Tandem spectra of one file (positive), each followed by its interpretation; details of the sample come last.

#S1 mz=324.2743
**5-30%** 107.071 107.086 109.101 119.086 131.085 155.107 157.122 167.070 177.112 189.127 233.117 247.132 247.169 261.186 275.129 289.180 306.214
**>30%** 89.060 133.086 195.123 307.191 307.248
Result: Ion C16H38NO5+, likely [M+NH4]+ of C16H34O5; structure open. (p = 0.95). Retention time: 575 s.
Annotated peaks: 89.060: C4H9O2+; 107.071: C4H11O3+; 107.086: C8H11+; 109.101: C8H13+; 119.086: C9H11+; 131.085: C10H11+; 133.086: C6H13O3+; 155.107: C9H15O2+; 177.112: C8H17O4+; 195.123: C8H19O5+; 307.248: C16H35O5+ (NH3 lost)
Ranked candidates for C16H34O5 [M+NH4]+: CCCCCCCCOCCOCCOCCOCCO: 0.12; something else: 0.88

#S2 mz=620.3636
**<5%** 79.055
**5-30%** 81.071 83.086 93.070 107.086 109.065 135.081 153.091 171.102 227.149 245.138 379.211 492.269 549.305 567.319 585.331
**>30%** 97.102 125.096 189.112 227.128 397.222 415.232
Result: Best ion formula, uncertain: C30H54NO12+. Retention time: 577 s.
Annotated peaks: 79.055: C6H7+; 81.071: C6H9+; 83.086: C6H11+; 93.070: C7H9+; 97.102: C7H13+; 107.086: C8H11+; 109.065: C7H9O+; 125.096: C8H13O+; 135.081: C9H11O+; 153.091: C9H13O2+; 171.102: C9H15O3+; 189.112: C9H17O4+; 227.128: C12H19O4+; 567.319: C30H47O10+ (2 H2O + NH3 lost); 585.331: C30H49O11+ (H2O + NH3 lost)

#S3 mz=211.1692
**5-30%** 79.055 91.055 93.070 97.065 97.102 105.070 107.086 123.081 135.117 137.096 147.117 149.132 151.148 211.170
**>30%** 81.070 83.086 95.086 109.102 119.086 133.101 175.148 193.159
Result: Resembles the [M+H-H2O]+ spectrum of 3-hydroxylauric acid (CCCCCCCCCC(O)CC(=O)O, m/z 199.1693); the precursor differs by +C. That gives C13H23O2+. The scaffold is a hypothesis. Retention time: 561 s.
Annotated peaks: 79.055: C6H7+; 81.070: C6H9+; 83.086: C6H11+; 91.055: C7H7+; 93.070: C7H9+; 95.086: C7H11+; 97.065: C6H9O+; 97.102: C7H13+; 105.070: C8H9+; 107.086: C8H11+; 109.102: C8H13+; 123.081: C8H11O+ (C5H12O lost); 133.101: C10H13+ (C3H10O2 lost); 135.117: C10H15+ (C3H8O2 lost); 137.096: C9H13O+ (C4H10O lost); 147.117: C11H15+ (C2H8O2 lost); 149.132: C11H17+ (C2H6O2 lost); 151.148: C11H19+ (C2H4O2 lost); 175.148: C13H19+ (2 H2O lost); 193.159: C13H21O+ (H2O lost); 211.170: C13H23O2+ precursor

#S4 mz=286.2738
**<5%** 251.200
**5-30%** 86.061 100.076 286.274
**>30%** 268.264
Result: Ion C17H36NO2+, likely [M+H]+ of C17H35NO2; structure open. (p = 0.89). Retention time: 576 s.
Annotated peaks: 86.061: C4H8NO+; 100.076: C5H10NO+; 268.264: C17H34NO+ (H2O lost); 286.274: C17H36NO2+ precursor

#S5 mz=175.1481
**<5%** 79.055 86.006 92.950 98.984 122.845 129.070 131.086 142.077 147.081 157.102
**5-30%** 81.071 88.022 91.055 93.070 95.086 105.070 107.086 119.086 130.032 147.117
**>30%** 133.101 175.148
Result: Composition C13H19+; not identified further. (p = 1.00). Retention time: 561 s.
Annotated peaks: 79.055: C6H7+ (C7H12 lost); 81.071: C6H9+ (C7H10 lost); 91.055: C7H7+ (C6H12 lost); 93.070: C7H9+ (C6H10 lost); 95.086: C7H11+ (C6H8 lost); 105.070: C8H9+ (C5H10 lost); 107.086: C8H11+ (C5H8 lost); 119.086: C9H11+ (C4H8 lost); 131.086: C10H11+ (C3H8 lost); 133.101: C10H13+ (C3H6 lost); 147.117: C11H15+ (C2H4 lost); 175.148: C13H19+ precursor
Ranked candidates for C13H20O [M+H-H2O]+: 2,5,5-trimethyl-1,3,6,7-tetrahydronaphthalen-2-ol, CC1(O)CC=C2C(=CCCC2(C)C)C1: 0.12; CC1=CC2=CC(O)CC(C)(C)C2CC1 (in silico): 0.03; something else: 0.85

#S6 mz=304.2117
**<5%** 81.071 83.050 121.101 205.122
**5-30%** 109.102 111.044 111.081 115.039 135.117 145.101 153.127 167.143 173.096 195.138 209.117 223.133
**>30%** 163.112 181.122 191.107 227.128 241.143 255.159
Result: Ion C15H30NO5+, likely [M+NH4]+ of C15H26O5; structure open. (p = 0.90). Retention time: 579 s.
Annotated peaks: 81.071: C6H9+; 83.050: C5H7O+; 109.102: C8H13+; 111.044: C6H7O2+; 111.081: C7H11O+; 115.039: C5H7O3+; 121.101: C9H13+; 135.117: C10H15+; 145.101: C11H13+; 153.127: C10H17O+; 163.112: C11H15O+; 167.143: C11H19O+; 173.096: C12H13O+; 191.107: C12H15O2+; 195.138: C12H19O2+; 205.122: C13H17O2+ (C2H13NO3 lost); 209.117: C12H17O3+ (C3H13NO2 lost); 223.133: C13H19O3+ (C2H11NO2 lost); 227.128: C12H19O4+ (C3H11NO lost); 241.143: C13H21O4+ (C2H9NO lost); 255.159: C14H23O4+ (CH7NO lost)

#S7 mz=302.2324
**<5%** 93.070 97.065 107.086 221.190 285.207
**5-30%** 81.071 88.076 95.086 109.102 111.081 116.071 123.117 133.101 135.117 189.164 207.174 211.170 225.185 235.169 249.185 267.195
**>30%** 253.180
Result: Composition C16H32NO4+; not identified further. (p = 1.00). Retention time: 572 s.
Annotated peaks: 81.071: C6H9+; 93.070: C7H9+; 95.086: C7H11+; 97.065: C6H9O+; 107.086: C8H11+; 109.102: C8H13+; 111.081: C7H11O+; 123.117: C9H15+; 133.101: C10H13+; 135.117: C10H15+; 189.164: C14H21+; 207.174: C14H23O+ (C2H9NO3 lost); 211.170: C13H23O2+ (C3H9NO2 lost); 221.190: C15H25O+ (CH7NO3 lost); 225.185: C14H25O2+ (C2H7NO2 lost); 249.185: C16H25O2+ (2 H2O + NH3 lost); 253.180: C15H25O3+ (CH7NO lost); 285.207: C16H29O4+ (NH3 lost)

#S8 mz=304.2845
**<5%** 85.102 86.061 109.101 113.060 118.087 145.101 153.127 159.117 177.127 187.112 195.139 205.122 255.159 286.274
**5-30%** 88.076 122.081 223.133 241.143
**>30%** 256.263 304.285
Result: Composition C17H38NO3+; not identified further. (p = 0.95). Retention time: 567 s.
Annotated peaks: 88.076: C4H10NO+; 118.087: C5H12NO2+; 122.081: C4H12NO3+; 153.127: C10H17O+; 256.263: C16H34NO+ (CH4O2 lost); 304.285: C17H38NO3+ precursor
Ranked candidates for C17H37NO3 [M+H]+: N,N-bis(2-hydroxyethyl)tridecan-1-amine oxide, CCCCCCCCCCCCC[N+]([O-])(CCO)CCO: 0.39; something else: 0.61

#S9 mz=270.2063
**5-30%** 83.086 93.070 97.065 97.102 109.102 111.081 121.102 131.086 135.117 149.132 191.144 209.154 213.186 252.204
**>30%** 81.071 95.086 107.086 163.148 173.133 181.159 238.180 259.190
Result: Composition C15H28NO3+; not identified further. (p = 0.91). Retention time: 575 s.
Annotated peaks: 81.071: C6H9+; 83.086: C6H11+; 93.070: C7H9+; 95.086: C7H11+; 97.065: C6H9O+; 97.102: C7H13+; 107.086: C8H11+; 109.102: C8H13+; 111.081: C7H11O+; 121.102: C9H13+; 131.086: C10H11+; 135.117: C10H15+; 149.132: C11H17+; 163.148: C12H19+; 173.133: C13H17+ (C2H11NO3 lost); 181.159: C12H21O+ (C3H7NO2 lost); 191.144: C13H19O+ (C2H9NO2 lost); 209.154: C13H21O2+ (C2H7NO lost); 213.186: C13H25O2+ (C2H3NO lost); 238.180: C14H24NO2+ (CH4O lost)

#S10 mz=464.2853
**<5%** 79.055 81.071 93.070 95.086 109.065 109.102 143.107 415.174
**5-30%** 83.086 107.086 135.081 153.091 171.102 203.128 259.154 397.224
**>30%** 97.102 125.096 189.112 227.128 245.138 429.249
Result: Ion C22H42NO9+, likely [M+NH4]+ of C22H38O9; structure open. (p = 1.00). Retention time: 560 s.
Annotated peaks: 79.055: C6H7+; 83.086: C6H11+; 93.070: C7H9+; 97.102: C7H13+; 107.086: C8H11+; 109.102: C8H13+; 125.096: C8H13O+; 135.081: C9H11O+; 153.091: C9H13O2+; 171.102: C9H15O3+; 189.112: C9H17O4+; 203.128: C10H19O4+; 227.128: C12H19O4+; 245.138: C12H21O5+; 397.224: C21H33O7+ (CH9NO2 lost); 429.249: C22H37O8+ (H2O + NH3 lost)
Ranked candidates for C22H38O9 [M+NH4]+: COC(=O)CCCCCCCC(=O)OCC(O)COC(=O)CCCCCCCC(=O)O (in silico): 0.05; COC(=O)CCCCCCCC(=O)OC(CO)COC(=O)CCCCCCCC(=O)O (in silico): 0.04; COC(=O)CCCCCCCC(=O)OCC(CO)OC(=O)CCCCCCCC(=O)O (in silico): 0.04; something else: 0.87

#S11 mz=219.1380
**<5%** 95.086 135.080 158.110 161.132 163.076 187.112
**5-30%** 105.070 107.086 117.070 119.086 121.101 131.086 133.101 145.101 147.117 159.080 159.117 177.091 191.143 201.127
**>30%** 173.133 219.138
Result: Composition C14H19O2+; not identified further. (p = 1.00). Retention time: 574 s.
Annotated peaks: 95.086: C7H11+; 105.070: C8H9+; 107.086: C8H11+; 117.070: C9H9+; 119.086: C9H11+; 121.101: C9H13+ (C5H6O2 lost); 131.086: C10H11+ (C4H8O2 lost); 133.101: C10H13+ (C4H6O2 lost); 135.080: C9H11O+ (C5H8O lost); 145.101: C11H13+ (C3H6O2 lost); 147.117: C11H15+ (C3H4O2 lost); 159.080: C11H11O+ (C3H8O lost); 159.117: C12H15+ (C2H4O2 lost); 161.132: C12H17+ (C2H2O2 lost); 163.076: C10H11O2+ (C4H8 lost); 173.133: C13H17+ (CH2O2 lost); 177.091: C11H13O2+ (C3H6 lost); 187.112: C13H15O+ (CH4O lost); 191.143: C13H19O+ (CO lost); 219.138: C14H19O2+ precursor

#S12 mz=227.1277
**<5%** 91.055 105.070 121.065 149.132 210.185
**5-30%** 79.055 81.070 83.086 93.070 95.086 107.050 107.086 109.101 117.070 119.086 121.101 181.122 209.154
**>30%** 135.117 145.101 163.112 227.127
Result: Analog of Dihydroactinidiolide (CC1(C)CCCC2(C)OC(=O)C=C12); mass difference +46.0055, +CH2O2. So [M+H]+ of C12H18O4. The scaffold is a hypothesis. Co-elutes with S10, which gives this ion as a fragment: possibly formed in the source. Retention time: 563 s.
Annotated peaks: 79.055: C6H7+; 81.070: C6H9+; 91.055: C7H7+; 93.070: C7H9+; 95.086: C7H11+; 105.070: C8H9+; 107.050: C7H7O+; 107.086: C8H11+; 109.101: C8H13+; 117.070: C9H9+; 119.086: C9H11+; 121.065: C8H9O+; 121.101: C9H13+; 135.117: C10H15+ (C2H4O4 lost); 145.101: C11H13+ (CH6O4 lost); 163.112: C11H15O+ (CH2O2 + H2O lost); 181.122: C11H17O2+ (CH2O2 lost); 227.127: C12H19O4+ precursor

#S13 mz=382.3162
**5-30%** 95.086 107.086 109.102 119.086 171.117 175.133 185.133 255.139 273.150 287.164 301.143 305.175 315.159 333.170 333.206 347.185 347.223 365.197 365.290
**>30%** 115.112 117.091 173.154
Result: Ion C19H44NO6+, likely [M+NH4]+ of C19H40O6; structure open. Class: Organooxygen compounds. (p = 0.97). Retention time: 579 s.
Annotated peaks: 95.086: C7H11+; 107.086: C8H11+; 109.102: C8H13+; 115.112: C7H15O+; 117.091: C6H13O2+; 119.086: C9H11+; 171.117: C13H15+; 173.154: C10H21O2+; 175.133: C9H19O3+; 185.133: C14H17+; 365.290: C19H41O6+ (NH3 lost)

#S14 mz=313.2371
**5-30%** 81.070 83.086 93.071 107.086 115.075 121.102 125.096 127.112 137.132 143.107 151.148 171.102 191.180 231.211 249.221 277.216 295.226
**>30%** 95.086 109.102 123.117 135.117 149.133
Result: Composition C18H33O4+; not identified further. (p = 1.00). Retention time: 577 s.
Annotated peaks: 81.070: C6H9+; 83.086: C6H11+; 93.071: C7H9+; 95.086: C7H11+; 107.086: C8H11+; 109.102: C8H13+; 115.075: C6H11O2+; 121.102: C9H13+; 123.117: C9H15+; 125.096: C8H13O+; 127.112: C8H15O+; 135.117: C10H15+; 137.132: C10H17+; 143.107: C8H15O2+; 149.133: C11H17+; 151.148: C11H19+; 171.102: C9H15O3+; 191.180: C14H23+; 231.211: C17H27+ (CH6O4 lost); 249.221: C17H29O+ (CH2O2 + H2O lost)

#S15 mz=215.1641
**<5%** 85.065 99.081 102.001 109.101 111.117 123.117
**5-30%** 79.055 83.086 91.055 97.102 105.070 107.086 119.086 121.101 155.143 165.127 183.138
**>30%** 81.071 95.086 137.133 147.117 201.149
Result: Ion C12H23O3+, likely [M+H]+ of C12H22O3; structure open. (p = 1.00). Retention time: 563 s.
Annotated peaks: 79.055: C6H7+; 81.071: C6H9+; 83.086: C6H11+; 85.065: C5H9O+; 91.055: C7H7+; 95.086: C7H11+; 97.102: C7H13+; 105.070: C8H9+; 107.086: C8H11+; 109.101: C8H13+; 119.086: C9H11+ (C3H12O3 lost); 121.101: C9H13+ (C3H10O3 lost); 123.117: C9H15+ (C3H8O3 lost); 137.133: C10H17+ (C2H6O3 lost); 147.117: C11H15+ (CH8O3 lost); 155.143: C10H19O+ (C2H4O2 lost); 165.127: C11H17O+ (CH6O2 lost); 183.138: C11H19O2+ (CH4O lost); 201.149: C11H21O3+ (CH2 lost)

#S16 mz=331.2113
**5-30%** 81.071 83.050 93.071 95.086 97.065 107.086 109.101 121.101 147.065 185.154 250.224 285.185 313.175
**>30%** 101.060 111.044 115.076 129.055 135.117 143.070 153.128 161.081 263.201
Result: Ion C17H31O6+, likely [M+H]+ of C17H30O6; structure open. Class: Fatty Acyls. (p = 0.96). Retention time: 582 s.
Annotated peaks: 81.071: C6H9+; 83.050: C5H7O+; 93.071: C7H9+; 95.086: C7H11+; 97.065: C6H9O+; 101.060: C5H9O2+; 107.086: C8H11+; 109.101: C8H13+; 111.044: C6H7O2+; 115.076: C6H11O2+; 121.101: C9H13+; 129.055: C6H9O3+; 135.117: C10H15+; 143.070: C7H11O3+; 147.065: C6H11O4+; 153.128: C10H17O+; 161.081: C7H13O4+; 185.154: C11H21O2+

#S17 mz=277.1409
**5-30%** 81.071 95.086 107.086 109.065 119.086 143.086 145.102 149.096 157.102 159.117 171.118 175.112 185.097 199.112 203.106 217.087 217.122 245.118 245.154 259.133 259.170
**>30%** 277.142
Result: Ion C14H22NaO4+, likely [M+Na]+ of C14H22O4; structure open. This ion alone may not settle the call. (p = 0.91). Retention time: 563 s.
Annotated peaks: 81.071: C6H9+; 95.086: C7H11+; 107.086: C8H11+; 109.065: C7H9O+; 119.086: C9H11+; 143.086: C11H11+; 145.102: C11H13+; 149.096: C10H13O+; 157.102: C12H13+; 159.117: C12H15+; 171.118: C13H15+; 175.112: C12H15O+; 185.097: C13H13O+ (CH9NaO3 lost); 199.112: C14H15O+ (H7NaO3 lost); 203.106: C13H15O2+ (CH7NaO2 lost); 217.122: C14H17O2+ (H5NaO2 lost); 277.142: C14H22NaO4+ precursor

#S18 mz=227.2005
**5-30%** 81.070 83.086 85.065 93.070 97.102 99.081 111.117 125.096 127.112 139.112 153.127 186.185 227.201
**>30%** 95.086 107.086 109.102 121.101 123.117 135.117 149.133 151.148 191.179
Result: Composition C14H27O2+; not identified further. (p = 1.00). Retention time: 581 s.
Annotated peaks: 81.070: C6H9+; 83.086: C6H11+; 85.065: C5H9O+; 93.070: C7H9+; 95.086: C7H11+; 97.102: C7H13+; 99.081: C6H11O+; 107.086: C8H11+; 109.102: C8H13+; 111.117: C8H15+; 121.101: C9H13+; 123.117: C9H15+; 125.096: C8H13O+; 127.112: C8H15O+; 139.112: C9H15O+ (C5H12O lost); 149.133: C11H17+ (C3H10O2 lost); 151.148: C11H19+ (C3H8O2 lost); 153.127: C10H17O+ (C4H10O lost); 191.179: C14H23+ (2 H2O lost); 227.201: C14H27O2+ precursor

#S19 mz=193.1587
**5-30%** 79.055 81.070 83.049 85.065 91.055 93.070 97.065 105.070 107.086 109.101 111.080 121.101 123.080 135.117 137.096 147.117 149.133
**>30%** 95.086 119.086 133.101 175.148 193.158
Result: Composition C13H21O+; not identified further. Possibly formed in the source. (p = 1.00). Retention time: 561 s.
Annotated peaks: 79.055: C6H7+; 81.070: C6H9+; 83.049: C5H7O+; 85.065: C5H9O+; 91.055: C7H7+; 93.070: C7H9+; 95.086: C7H11+ (C6H10O lost); 97.065: C6H9O+ (C7H12 lost); 105.070: C8H9+ (C5H12O lost); 107.086: C8H11+ (C5H10O lost); 109.101: C8H13+ (C5H8O lost); 111.080: C7H11O+ (C6H10 lost); 119.086: C9H11+ (C4H10O lost); 121.101: C9H13+ (C4H8O lost); 123.080: C8H11O+ (C5H10 lost); 133.101: C10H13+ (C3H8O lost); 135.117: C10H15+ (C3H6O lost); 137.096: C9H13O+ (C4H8 lost); 147.117: C11H15+ (C2H6O lost); 149.133: C11H17+ (C2H4O lost); 175.148: C13H19+ (H2O lost); 193.158: C13H21O+ precursor

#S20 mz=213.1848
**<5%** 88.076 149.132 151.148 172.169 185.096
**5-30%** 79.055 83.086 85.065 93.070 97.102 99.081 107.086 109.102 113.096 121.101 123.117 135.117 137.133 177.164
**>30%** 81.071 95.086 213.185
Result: Ion C13H25O2+, likely [M+H]+ of C13H24O2; structure open. (p = 0.89). Retention time: 568 s.
Annotated peaks: 79.055: C6H7+; 81.071: C6H9+; 83.086: C6H11+; 85.065: C5H9O+; 93.070: C7H9+; 95.086: C7H11+; 97.102: C7H13+; 99.081: C6H11O+; 107.086: C8H11+; 109.102: C8H13+; 113.096: C7H13O+; 123.117: C9H15+ (C4H10O2 lost); 135.117: C10H15+ (C3H10O2 lost); 137.133: C10H17+ (C3H8O2 lost); 149.132: C11H17+ (C2H8O2 lost); 177.164: C13H21+ (2 H2O lost); 213.185: C13H25O2+ precursor

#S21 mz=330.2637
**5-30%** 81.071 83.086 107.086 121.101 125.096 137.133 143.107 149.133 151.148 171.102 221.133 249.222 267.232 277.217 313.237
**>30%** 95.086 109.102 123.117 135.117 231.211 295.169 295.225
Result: Ion C18H36NO4+, likely [M+NH4]+ of C18H32O4; structure open. (p = 0.97). Retention time: 580 s.
Annotated peaks: 81.071: C6H9+; 83.086: C6H11+; 95.086: C7H11+; 107.086: C8H11+; 109.102: C8H13+; 121.101: C9H13+; 123.117: C9H15+; 125.096: C8H13O+; 135.117: C10H15+; 137.133: C10H17+; 143.107: C8H15O2+; 149.133: C11H17+; 151.148: C11H19+; 171.102: C9H15O3+; 231.211: C17H27+ (CH9NO4 lost); 249.222: C17H29O+ (CH7NO3 lost); 267.232: C17H31O2+ (CH5NO2 lost); 277.217: C18H29O2+ (2 H2O + NH3 lost)

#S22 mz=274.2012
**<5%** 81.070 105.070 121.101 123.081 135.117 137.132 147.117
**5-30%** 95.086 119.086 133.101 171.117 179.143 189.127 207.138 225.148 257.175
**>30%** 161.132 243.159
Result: Ion C14H28NO4+, likely [M+NH4]+ of C14H24O4; structure open. (p = 0.97). Retention time: 574 s.
Annotated peaks: 81.070: C6H9+; 95.086: C7H11+; 119.086: C9H11+; 123.081: C8H11O+; 133.101: C10H13+; 137.132: C10H17+; 161.132: C12H17+; 171.117: C13H15+; 179.143: C12H19O+ (C2H9NO3 lost); 189.127: C13H17O+ (CH11NO3 lost); 207.138: C13H19O2+ (CH9NO2 lost); 225.148: C13H21O3+ (CH7NO lost); 243.159: C13H23O4+ (CH5N lost); 257.175: C14H25O4+ (NH3 lost)

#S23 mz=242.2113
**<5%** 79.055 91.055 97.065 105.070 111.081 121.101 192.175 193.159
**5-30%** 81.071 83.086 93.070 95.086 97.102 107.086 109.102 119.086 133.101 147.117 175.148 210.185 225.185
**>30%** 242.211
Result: Composition C14H28NO2+; not identified further. (p = 1.00). Retention time: 559 s.
Annotated peaks: 79.055: C6H7+; 81.071: C6H9+; 83.086: C6H11+; 91.055: C7H7+; 93.070: C7H9+; 95.086: C7H11+; 97.065: C6H9O+; 97.102: C7H13+; 105.070: C8H9+; 107.086: C8H11+; 109.102: C8H13+; 111.081: C7H11O+; 119.086: C9H11+; 121.101: C9H13+; 133.101: C10H13+; 147.117: C11H15+ (C3H13NO2 lost); 175.148: C13H19+ (CH9NO2 lost); 192.175: C13H22N+ (CH6O2 lost); 193.159: C13H21O+ (CH7NO lost); 210.185: C13H24NO+ (CH4O lost); 225.185: C14H25O2+ (NH3 lost); 242.211: C14H28NO2+ precursor

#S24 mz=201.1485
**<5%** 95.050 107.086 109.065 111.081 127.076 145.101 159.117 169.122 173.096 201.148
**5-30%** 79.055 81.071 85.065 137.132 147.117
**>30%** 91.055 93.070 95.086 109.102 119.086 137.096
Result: Composition C11H21O3+; not identified further. (p = 1.00). Retention time: 570 s.
Annotated peaks: 79.055: C6H7+; 81.071: C6H9+; 85.065: C5H9O+; 91.055: C7H7+; 93.070: C7H9+; 95.086: C7H11+; 109.102: C8H13+ (C3H8O3 lost); 119.086: C9H11+ (C2H10O3 lost); 137.096: C9H13O+ (C2H8O2 lost); 137.132: C10H17+ (CH2O2 + H2O lost); 147.117: C11H15+ (3 H2O lost); 201.148: C11H21O3+ precursor

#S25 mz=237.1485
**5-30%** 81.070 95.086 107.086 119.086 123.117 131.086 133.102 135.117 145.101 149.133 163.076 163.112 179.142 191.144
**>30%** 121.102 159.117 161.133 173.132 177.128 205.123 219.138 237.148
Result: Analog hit: 6-Oxocativic acid | CC1=CC(=O)C2C(C)(C)CCCC2(C)C1CCC(C)CC(=O)O | [M+H]+ | delta -84.0939 | -C6H12. Formula C14H20O3, [M+H]+. Treat the relationship as a lead only. Retention time: 567 s.
Annotated peaks: 81.070: C6H9+; 95.086: C7H11+; 107.086: C8H11+; 119.086: C9H11+; 121.102: C9H13+; 123.117: C9H15+; 131.086: C10H11+; 133.102: C10H13+; 135.117: C10H15+; 145.101: C11H13+ (C3H8O3 lost); 149.133: C11H17+ (C3H4O3 lost); 159.117: C12H15+ (C2H6O3 lost); 161.133: C12H17+ (C2H4O3 lost); 163.076: C10H11O2+ (C4H10O lost); 163.112: C11H15O+ (C3H6O2 lost); 173.132: C13H17+ (CH2O2 + H2O lost); 177.128: C12H17O+ (C2H4O2 lost); 191.144: C13H19O+ (CH2O2 lost); 219.138: C14H19O2+ (H2O lost); 237.148: C14H21O3+ precursor

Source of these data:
Mass spectrometer: Q Exactive
Study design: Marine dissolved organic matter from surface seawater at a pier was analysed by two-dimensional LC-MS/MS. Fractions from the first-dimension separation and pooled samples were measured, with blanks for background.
Method: acidic mobile phase
Run type: pooled QC
Study: 2D-DOM I
